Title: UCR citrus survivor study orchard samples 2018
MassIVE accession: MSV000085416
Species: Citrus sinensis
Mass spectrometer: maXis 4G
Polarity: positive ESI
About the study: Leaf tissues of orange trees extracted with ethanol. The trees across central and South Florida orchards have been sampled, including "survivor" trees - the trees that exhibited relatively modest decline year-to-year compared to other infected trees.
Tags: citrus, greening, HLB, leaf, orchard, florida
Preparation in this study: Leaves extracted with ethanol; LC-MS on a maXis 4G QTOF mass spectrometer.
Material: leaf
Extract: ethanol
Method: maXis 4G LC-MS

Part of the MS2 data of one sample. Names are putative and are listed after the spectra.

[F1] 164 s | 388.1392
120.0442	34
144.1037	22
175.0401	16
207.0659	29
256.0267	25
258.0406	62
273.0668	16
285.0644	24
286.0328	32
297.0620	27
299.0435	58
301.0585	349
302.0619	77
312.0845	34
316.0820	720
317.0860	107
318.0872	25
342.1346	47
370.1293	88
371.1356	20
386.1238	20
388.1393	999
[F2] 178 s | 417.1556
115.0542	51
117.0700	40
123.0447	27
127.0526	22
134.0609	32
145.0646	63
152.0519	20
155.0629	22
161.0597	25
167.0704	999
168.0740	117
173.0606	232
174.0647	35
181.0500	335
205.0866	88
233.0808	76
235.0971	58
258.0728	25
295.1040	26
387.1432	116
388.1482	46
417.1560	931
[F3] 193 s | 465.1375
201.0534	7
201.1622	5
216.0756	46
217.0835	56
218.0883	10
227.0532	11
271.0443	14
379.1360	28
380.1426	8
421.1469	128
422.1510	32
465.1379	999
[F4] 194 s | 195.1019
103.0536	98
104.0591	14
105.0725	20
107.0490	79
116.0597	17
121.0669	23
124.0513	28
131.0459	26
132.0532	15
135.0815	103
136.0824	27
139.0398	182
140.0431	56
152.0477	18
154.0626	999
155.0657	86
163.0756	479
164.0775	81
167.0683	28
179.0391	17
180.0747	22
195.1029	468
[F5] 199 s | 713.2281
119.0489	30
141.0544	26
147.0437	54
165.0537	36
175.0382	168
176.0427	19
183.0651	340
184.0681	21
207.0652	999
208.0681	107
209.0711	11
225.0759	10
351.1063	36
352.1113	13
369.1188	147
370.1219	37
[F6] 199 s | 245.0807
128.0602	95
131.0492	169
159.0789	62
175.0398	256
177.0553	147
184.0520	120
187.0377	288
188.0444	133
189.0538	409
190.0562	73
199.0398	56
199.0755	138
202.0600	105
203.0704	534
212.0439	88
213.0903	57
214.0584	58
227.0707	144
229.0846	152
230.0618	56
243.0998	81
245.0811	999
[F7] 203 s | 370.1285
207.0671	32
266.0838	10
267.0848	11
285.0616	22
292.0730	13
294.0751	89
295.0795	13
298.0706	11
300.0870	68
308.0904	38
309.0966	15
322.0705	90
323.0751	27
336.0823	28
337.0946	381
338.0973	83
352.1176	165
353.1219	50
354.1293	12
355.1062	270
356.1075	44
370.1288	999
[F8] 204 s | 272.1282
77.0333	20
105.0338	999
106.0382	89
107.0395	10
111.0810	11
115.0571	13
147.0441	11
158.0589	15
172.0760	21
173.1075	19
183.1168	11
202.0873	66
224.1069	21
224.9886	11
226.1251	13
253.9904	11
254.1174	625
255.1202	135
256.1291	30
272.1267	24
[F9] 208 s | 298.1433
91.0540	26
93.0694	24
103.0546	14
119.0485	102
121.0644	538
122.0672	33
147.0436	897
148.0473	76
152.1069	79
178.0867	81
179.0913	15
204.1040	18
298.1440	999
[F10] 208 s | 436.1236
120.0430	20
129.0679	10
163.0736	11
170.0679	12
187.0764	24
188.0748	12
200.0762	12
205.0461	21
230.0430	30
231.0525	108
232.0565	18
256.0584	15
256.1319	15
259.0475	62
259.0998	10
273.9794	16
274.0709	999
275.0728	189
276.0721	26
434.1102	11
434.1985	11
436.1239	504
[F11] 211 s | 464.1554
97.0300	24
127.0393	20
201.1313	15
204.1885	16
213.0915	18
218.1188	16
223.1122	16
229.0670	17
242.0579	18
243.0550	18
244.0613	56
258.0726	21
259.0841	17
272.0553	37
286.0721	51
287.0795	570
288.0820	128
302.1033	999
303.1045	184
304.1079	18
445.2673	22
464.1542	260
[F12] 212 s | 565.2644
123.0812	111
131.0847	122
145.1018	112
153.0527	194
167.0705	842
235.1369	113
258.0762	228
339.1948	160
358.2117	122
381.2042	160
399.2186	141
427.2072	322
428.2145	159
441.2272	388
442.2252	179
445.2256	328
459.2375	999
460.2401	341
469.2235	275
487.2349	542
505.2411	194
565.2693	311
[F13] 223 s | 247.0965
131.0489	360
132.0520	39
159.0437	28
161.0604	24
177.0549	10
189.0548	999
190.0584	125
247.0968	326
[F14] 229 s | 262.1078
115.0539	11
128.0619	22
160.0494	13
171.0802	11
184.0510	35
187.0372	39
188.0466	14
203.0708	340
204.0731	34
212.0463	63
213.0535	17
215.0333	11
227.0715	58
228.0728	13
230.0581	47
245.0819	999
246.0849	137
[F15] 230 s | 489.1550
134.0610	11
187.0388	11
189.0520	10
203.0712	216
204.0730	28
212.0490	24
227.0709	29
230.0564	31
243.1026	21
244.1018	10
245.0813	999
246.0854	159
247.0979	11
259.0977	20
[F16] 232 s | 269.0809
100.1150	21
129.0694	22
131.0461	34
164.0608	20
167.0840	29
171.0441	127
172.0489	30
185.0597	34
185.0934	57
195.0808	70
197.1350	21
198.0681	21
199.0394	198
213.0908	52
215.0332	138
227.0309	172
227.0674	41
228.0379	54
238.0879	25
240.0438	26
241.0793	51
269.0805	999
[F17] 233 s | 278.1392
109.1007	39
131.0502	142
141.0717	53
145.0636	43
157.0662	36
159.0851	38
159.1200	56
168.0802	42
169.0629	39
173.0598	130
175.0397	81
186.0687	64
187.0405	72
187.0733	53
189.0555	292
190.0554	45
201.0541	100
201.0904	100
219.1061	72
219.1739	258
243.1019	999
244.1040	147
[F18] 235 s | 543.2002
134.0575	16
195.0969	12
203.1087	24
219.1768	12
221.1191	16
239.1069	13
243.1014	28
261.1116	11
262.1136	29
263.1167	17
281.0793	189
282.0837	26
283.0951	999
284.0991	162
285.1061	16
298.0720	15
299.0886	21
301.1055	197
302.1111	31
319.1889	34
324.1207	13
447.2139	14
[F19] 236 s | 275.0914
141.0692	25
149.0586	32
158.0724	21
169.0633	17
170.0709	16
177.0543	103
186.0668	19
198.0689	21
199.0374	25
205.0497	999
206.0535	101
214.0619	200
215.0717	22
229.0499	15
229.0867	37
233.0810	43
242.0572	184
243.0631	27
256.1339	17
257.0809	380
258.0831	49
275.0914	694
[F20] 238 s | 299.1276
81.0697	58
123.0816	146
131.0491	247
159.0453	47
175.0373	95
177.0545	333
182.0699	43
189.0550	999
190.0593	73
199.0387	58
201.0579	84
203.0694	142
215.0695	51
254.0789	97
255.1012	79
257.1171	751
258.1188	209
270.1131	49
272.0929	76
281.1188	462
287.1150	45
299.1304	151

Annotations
F1 (388.1392): Ion C20H22NO7+, likely [M+H]+ of C20H21NO7; structure open. Class: Quinolines and derivatives.
Chance of each structure for C20H21NO7 [M+H]+: Dihydroxycitracridone I, COc1c(O)ccc2c(=O)c3c(O)cc4c(c3n(C)c12)C(O)C(O)C(C)(C)O4 0.11; none of these 0.89
Annotated peaks: 388.1393 C20H22NO7+ precursor; 370.1293 C20H20NO6+ loss of H2O; 342.1346 C19H20NO5+ loss of CH2O2; 316.0820 C16H14NO6+ loss of C4H8O; 301.0585 C15H11NO6+•; 258.0406 C13H8NO5+; 207.0659 C11H11O4+; 120.0442 C7H6NO+
F2 (417.1556): Ion formula C22H25O8+; adduct and structure open.
Chance of each structure for C22H26O9 [M+H-H2O]+: Ciwujiatone, COc1cc(C(=O)C2COC(c3cc(OC)c(O)c(OC)c3)C2CO)cc(OC)c1O 0.34; none of these 0.66
Annotated peaks: 417.1560 C22H25O8+ precursor; 387.1432 C21H23O7+ loss of CH2O; 235.0971 C13H15O4+; 233.0808 C13H13O4+; 205.0866 C12H13O3+; 181.0500 C9H9O4+; 173.0606 C11H9O2+; 167.0704 C9H11O3+; 145.0646 C10H9O+; 115.0542 C9H7+
F3 (465.1375): Ion C20H26NaO11+, likely [M+Na]+ of C20H26O11; structure open.
Chance of each structure for C20H26O11 [M+Na]+: CC=Cc1cc(OC)c(OC2OC(COC(=O)CC(=O)O)C(O)C(O)C2O)c(OC)c1 (in silico) 0.18; none of these 0.82
Annotated peaks: 465.1379 C20H26NaO11+ precursor; 421.1469 C19H26NaO9+ loss of CO2; 379.1360 C17H24NaO8+ loss of C3H2O3; 271.0443 C11H11O8+; 227.0532 C8H12NaO6+; 217.0835 C11H14NaO3+; 216.0756 C11H13NaO3+•
F4 (195.1019): 4-Allyl-2,6-dimethoxyphenol, C11H14O3, [M+H]+, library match (level 2). SMILES c1(O)c(OC)cc(CC=C)cc1OC Regioisomers cannot be ruled out by MS2. Class: Benzenoids / Phenols.
Annotated peaks: 195.1029 C11H15O3+ precursor; 163.0756 C10H11O2+ loss of CH4O; 154.0626 C8H10O3+•; 139.0398 C7H7O3+ loss of C4H8; 107.0490 C7H7O+ hydroxybenzyl; 103.0536 C8H7+ loss of C3H8O3
F5 (713.2281): Ion formula C32H41O18+; adduct and structure open.
Annotated peaks: 369.1188 C17H21O9+; 207.0652 C11H11O4+; 183.0651 C9H11O4+; 175.0382 C10H7O3+; 147.0437 C9H7O2+
F6 (245.0807): Ion C14H13O4+, likely [M+H]+ of C14H12O4; structure open.
Chance of each structure for C14H12O4 [M+H]+: 7-methoxy-8-[(E)-3-oxobut-1-enyl]chromen-2-one, COc1ccc2ccc(=O)oc2c1C=CC(C)=O 0.10; Suberenone, COc1cc2oc(=O)ccc2cc1C=CC(C)=O 0.04; none of these 0.86
Annotated peaks: 245.0811 C14H13O4+ precursor; 227.0707 C14H11O3+ loss of H2O; 203.0704 C12H11O3+ loss of C2H2O; 199.0755 C13H11O2+ loss of CH2O2; 199.0398 C12H7O3+ loss of C2H6O; 189.0538 C11H9O3+ loss of C3H4O; 184.0520 C12H8O2+•; 177.0553 C10H9O3+ loss of C4H4O; 175.0398 C10H7O3+ loss of C4H6O; 131.0492 C9H7O+
F7 (370.1285): Ion C20H20NO6+, likely [M+H]+ of C20H19NO6; structure open.
Annotated peaks: 370.1288 C20H20NO6+ precursor; 355.1062 C19H17NO6+•; 352.1176 C20H18NO5+ loss of H2O; 337.0946 C19H15NO5+•; 322.0705 C18H12NO5+ loss of C2H8O; 308.0904 C18H14NO4+ loss of C2H6O2; 300.0870 C16H14NO5+ loss of C4H6O; 294.0751 C17H12NO4+ loss of C3H8O2
F8 (272.1282): Ion C16H18NO3+, likely [M+H]+ of C16H17NO3; structure open.
Chance of each structure for C16H17NO3 [M+H]+: Tembamide, COc1ccc(C(O)CNC(=O)c2ccccc2)cc1 0.45; [3-[1-hydroxy-2-(methylamino)ethyl]phenyl] benzoate, CNCC(O)c1cccc(OC(=O)c2ccccc2)c1 0.04; none of these 0.51
Annotated peaks: 272.1267 C16H18NO3+ precursor; 254.1174 C16H16NO2+ loss of H2O; 202.0873 C12H12NO2+ loss of C4H6O; 105.0338 C7H5O+
F9 (298.1433): Ion formula C18H20NO3+; adduct and structure open.
Annotated peaks: 298.1440 C18H20NO3+ precursor; 178.0867 C10H12NO2+; 152.1069 C9H14NO+; 147.0436 C9H7O2+; 121.0644 C8H9O+; 119.0485 C8H7O+
F10 (436.1236): Ion C20H22NO10+, likely [M+H]+ of C20H21NO10; structure open.
Annotated peaks: 436.1239 C20H22NO10+ precursor; 274.0709 C14H12NO5+; 231.0525 C12H9NO4+•
F11 (464.1554): Ion C22H26NO10+, likely [M+H]+ of C22H25NO10; structure open. Class: Quinolines and derivatives.
Annotated peaks: 464.1542 C22H26NO10+ precursor; 302.1033 C16H16NO5+; 287.0795 C15H13NO5+•; 286.0721 C15H12NO5+; 244.0613 C13H10NO4+
F12 (565.2644): Ion formula C29H41O11+; adduct and structure open.
Annotated peaks: 565.2693 C29H41O11+ precursor; 505.2411 C27H37O9+ loss of C2H4O2; 487.2349 C27H35O8+ loss of C2H6O3; 469.2235 C27H33O7+ loss of C2H8O4; 459.2375 C26H35O7+; 441.2272 C26H33O6+; 399.2186 C24H31O5+; 339.1948 C22H27O3+; 167.0705 C9H11O3+; 145.1018 C11H13+; 131.0847 C10H11+; 123.0812 C8H11O+
F13 (247.0965): Ion formula C14H15O4+; adduct and structure open. Class: Coumarins and derivatives.
Annotated peaks: 247.0968 C14H15O4+ precursor; 189.0548 C11H9O3+ loss of C3H6O; 131.0489 C9H7O+
F14 (262.1078): Ion formula C14H16NO4+; adduct and structure open.
Annotated peaks: 245.0819 C14H13O4+ loss of NH3; 203.0708 C12H11O3+ loss of C2H5NO
F15 (489.1550): Ion formula C28H25O8+; adduct and structure open. Class: Coumarins and derivatives.
Annotated peaks: 245.0813 C14H13O4+; 203.0712 C12H11O3+
F16 (269.0809): Ion formula C16H13O4+; adduct and structure open.
Annotated peaks: 269.0805 C16H13O4+ precursor; 215.0332 C12H7O4+ loss of C4H6; 213.0908 C14H13O2+ loss of C2O2; 199.0394 C12H7O3+ loss of C4H6O; 198.0681 C13H10O2+•; 195.0808 C14H11O+ loss of C2H2O3; 185.0597 C12H9O2+ loss of C4H4O2; 171.0441 C11H7O2+ loss of C5H6O2; 129.0694 C10H9+
F17 (278.1392): Ion C15H20NO4+, likely [M+NH4]+ of C15H16O4; structure open. Class: Coumarins and derivatives.
Annotated peaks: 243.1019 C15H15O3+ loss of H2O + NH3; 201.0904 C13H13O2+ loss of C2H7NO2; 201.0541 C12H9O3+ loss of C3H11NO; 189.0555 C11H9O3+ loss of C4H11NO; 175.0397 C10H7O3+; 173.0598 C11H9O2+; 168.0802 C12H10N+
F18 (543.2002): Ion formula C30H32NaO8+; adduct and structure open.
Annotated peaks: 301.1055 C15H18NaO5+; 283.0951 C15H16NaO4+; 281.0793 C15H14NaO4+
F19 (275.0914): Ion formula C15H15O5+; adduct and structure open. Class: Coumarins and derivatives.
Annotated peaks: 275.0914 C15H15O5+ precursor; 257.0809 C15H13O4+ loss of H2O; 242.0572 C14H10O4+•; 233.0810 C13H13O4+ loss of C2H2O; 214.0619 C13H10O3+•; 205.0497 C11H9O4+ loss of C4H6O; 177.0543 C10H9O3+ loss of C5H6O2
F20 (299.1276): Ion formula C18H19O4+; adduct and structure open.
Annotated peaks: 299.1304 C18H19O4+ precursor; 257.1171 C16H17O3+ loss of C2H2O; 255.1012 C16H15O3+ loss of C2H4O; 215.0695 C13H11O3+ loss of C5H8O; 203.0694 C12H11O3+ loss of C6H8O; 199.0387 C12H7O3+; 189.0550 C11H9O3+; 177.0545 C10H9O3+; 131.0491 C9H7O+; 81.0697 C6H9+
